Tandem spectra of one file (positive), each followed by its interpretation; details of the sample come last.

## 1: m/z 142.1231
high [over 40%] | 142.1231 [C8H16NO+ precursor]
mid [10 to 40%] | 70.0653 [C4H8N+ (C4H8O lost)], 56.0499 [C3H6N+ (C5H10O lost)]
low [up to 10%] | 128.0194, 113.0963 [C7H13O+ (CH3N lost)], 110.0964 [C7H12N+ (CH4O lost)], 110.0602, 100.0760 [C5H10NO+ (C3H6 lost)], 96.0812 [C6H10N+ (C2H6O lost)], 86.0602 [C4H8NO+ (C4H8 lost)], 84.0810 [C5H10N+ (C3H6O lost)], 83.0856 [C6H11+ (C2H5NO lost)], 72.0810 [C4H10N+ (C4H6O lost)], 60.0448 [C2H6NO+ (C6H10 lost)]
Best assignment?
Composition C8H16NO+; not identified further. Confidence 1.00. Eluted at 807 s.

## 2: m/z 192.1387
high [over 40%] | 192.1386 [C12H18NO+ precursor], 133.0651 [C9H9O+ (C3H9N lost)]
mid [10 to 40%] | 178.0597, 160.0500, 105.0700 [C8H9+ (C4H9NO lost)], 58.0654 [C3H8N+]
low [up to 10%] | 174.0917, 160.0758, 132.0808 [C9H10N+ (C3H8O lost)], 128.0530, 119.0494 [C8H7O+ (C4H11N lost)], 91.0547 [C7H7+]
Identity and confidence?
Composition C12H18NO+; not identified further. Confidence 1.00. Eluted at 807 s.

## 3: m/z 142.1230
high [over 40%] | 142.1230 [C8H16NO+ precursor]
mid [10 to 40%] | 70.0654 [C4H8N+ (C4H8O lost)], 56.0498 [C3H6N+ (C5H10O lost)]
low [up to 10%] | 128.0194, 113.0966 [C7H13O+ (CH3N lost)], 110.0970 [C7H12N+ (CH4O lost)], 110.0606, 100.0757 [C5H10NO+ (C3H6 lost)], 100.0246, 96.0809 [C6H10N+ (C2H6O lost)], 86.0604 [C4H8NO+ (C4H8 lost)], 83.0856 [C6H11+ (C2H5NO lost)], 72.0809 [C4H10N+ (C4H6O lost)], 60.0447 [C2H6NO+ (C6H10 lost)]
Best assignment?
Composition C8H16NO+; not identified further. Confidence 1.00. Eluted at 811 s.

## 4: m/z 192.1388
high [over 40%] | 192.1381 [C12H18NO+ precursor], 133.0651 [C9H9O+ (C3H9N lost)]
mid [10 to 40%] | 178.0595, 160.0497, 105.0702 [C8H9+ (C4H9NO lost)], 58.0655 [C3H8N+]
low [up to 10%] | 160.0766, 152.9745, 150.0921 [C9H12NO+ (C3H6 lost)], 147.0447, 128.0533, 119.0496 [C8H7O+ (C4H11N lost)], 112.0097, 91.0544 [C7H7+]
Which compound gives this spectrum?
Composition C12H18NO+; not identified further. Confidence 1.00. Eluted at 812 s.

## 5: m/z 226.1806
high [over 40%] | 208.1700 [C13H22NO+ (H2O lost)], 151.0758, 95.0858 [C7H11+], 91.0545 [C7H7+], 81.0701 [C6H9+]
mid [10 to 40%] | 194.1178, 180.1749 [C12H22N+ (CH2O2 lost)], 163.0755, 131.0857 [C10H11+ (C3H13NO2 lost)], 120.0560, 107.0494 [C7H7O+], 105.0702 [C8H9+], 83.0857 [C6H11+], 67.0545 [C5H7+]
What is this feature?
Likely formula C13H23NO2 ([M+H]+, ion C13H24NO2+). Confidence 0.80. Eluted at 812 s.

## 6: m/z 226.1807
high [over 40%] | 149.0601, 58.0655 [C3H8N+]
mid [10 to 40%] | 216.0416, 196.1339 [C11H18NO2+ (C2H6 lost)], 186.0312, 118.0861 [C5H12NO2+], 105.0706 [C8H9+], 102.0914 [C5H12NO+], 101.1163, 100.1123 [C6H14N+], 88.0759 [C4H10NO+], 83.0854 [C6H11+], 81.0701 [C6H9+], 71.0856 [C5H11+]
Best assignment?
Composition C13H24NO2+; not identified further. Confidence 1.00. Eluted at 814 s.
Chance of each structure for C13H20O2 [M+NH4]+: 4-Heptyloxyphenol, CCCCCCCOc1ccc(O)cc1 0.15 | none of these 0.85

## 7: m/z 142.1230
high [over 40%] | 142.1231 [C8H16NO+ precursor]
mid [10 to 40%] | 70.0654 [C4H8N+ (C4H8O lost)], 56.0499 [C3H6N+ (C5H10O lost)]
low [up to 10%] | 128.0199, 113.0965 [C7H13O+ (CH3N lost)], 110.0967 [C7H12N+ (CH4O lost)], 110.0606, 100.0758 [C5H10NO+ (C3H6 lost)], 96.0809 [C6H10N+ (C2H6O lost)], 86.0602 [C4H8NO+ (C4H8 lost)], 84.0813 [C5H10N+ (C3H6O lost)], 72.0810 [C4H10N+ (C4H6O lost)], 69.0699 [C5H9+ (C3H7NO lost)], 60.0448 [C2H6NO+ (C6H10 lost)]
What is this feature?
Composition C8H16NO+; not identified further. Confidence 1.00. Eluted at 814 s.

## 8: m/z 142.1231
high [over 40%] | 142.1231 [C8H16NO+ precursor]
mid [10 to 40%] | 70.0654 [C4H8N+ (C4H8O lost)], 56.0499 [C3H6N+ (C5H10O lost)]
low [up to 10%] | 128.0196, 124.0761, 113.0964 [C7H13O+ (CH3N lost)], 110.0968 [C7H12N+ (CH4O lost)], 110.0604, 100.0760 [C5H10NO+ (C3H6 lost)], 96.0810 [C6H10N+ (C2H6O lost)], 86.0604 [C4H8NO+ (C4H8 lost)], 83.0856 [C6H11+ (C2H5NO lost)], 72.0810 [C4H10N+ (C4H6O lost)], 60.0448 [C2H6NO+ (C6H10 lost)]
What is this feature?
Composition C8H16NO+; not identified further. Confidence 1.00. Eluted at 818 s.

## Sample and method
MS platform: Q Exactive
Preparation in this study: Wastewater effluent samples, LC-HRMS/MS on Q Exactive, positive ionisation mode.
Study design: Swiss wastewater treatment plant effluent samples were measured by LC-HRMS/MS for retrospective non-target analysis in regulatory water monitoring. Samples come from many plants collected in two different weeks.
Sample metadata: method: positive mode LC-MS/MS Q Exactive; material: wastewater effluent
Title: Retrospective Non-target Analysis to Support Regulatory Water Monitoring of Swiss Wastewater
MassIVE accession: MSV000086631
